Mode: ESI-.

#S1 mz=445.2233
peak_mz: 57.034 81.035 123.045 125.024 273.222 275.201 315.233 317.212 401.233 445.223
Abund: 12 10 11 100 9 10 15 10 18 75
label: [C3H5O-] [C5H5O-] [C7H7O2-] [C6H5O3-] - - [C21H31O2- loss of C4H2O5] - - [C25H33O7- (precursor)]
Assignment: Ion C25H33O7-, likely [M-H]- of C25H34O7; structure open. Collision energy 27.5.

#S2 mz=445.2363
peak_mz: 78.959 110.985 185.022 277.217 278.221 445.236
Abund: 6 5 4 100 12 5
label: [O3P-] [CH4O4P-] [C4H10O6P-] [C18H29O2- loss of C4H9O5P] - [C22H38O7P- (precursor)]
Assignment: Ion C22H38O7P-, likely [M-H]- of C22H39O7P; structure open. Likely class: Glycerophospholipids. Collision energy 27.5.
Possible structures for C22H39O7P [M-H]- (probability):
  13% CCC=CCC=CCC=CCCCCCCCC(=O)OCC(O)COP(=O)(O)OC (in silico)
  4% CCC=CCC=CCC=CCCCCCCCC(=O)OC(CO)COP(=O)(O)OC (in silico)
  83% not listed

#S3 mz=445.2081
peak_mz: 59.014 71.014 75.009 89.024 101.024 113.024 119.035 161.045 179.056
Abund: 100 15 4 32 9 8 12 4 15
label: [C2H3O2-] [C3H3O2-] - [C3H5O3-] [C4H5O3-] [C5H5O3-] [C4H7O4-] [C6H9O5-] [C6H11O6-]
Assignment: Ion C21H33O10-, likely [M-H]- of C21H34O10; structure open. Likely class: Prenol lipids. Collision energy 27.5.
Possible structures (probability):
  5% CC(C=CC1(O)C(C)(C)CC(OC2OC(CO)C(O)C(O)C2O)CC1(C)O)=CC(=O)O as [M-H]-
  4% CC(=O)C=CC=C1C(C)(C)CC(OC2OC(CO)C(O)C(O)C2O)CC1(C)O as [M+HCOO]-
  3% CC(=CCC(COC1OC(CO)C(O)C(O)C1O)C(C)C(=O)O)CC1CC(C)C(=O)O1 as [M-H]-
  88% not listed

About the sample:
Species named by the depositors: Nephrolepis auriculata
MS platform: Q Exactive
Study: Reference metabolome of Nephrolepis auriculata, several tissues, redundant spectra removed
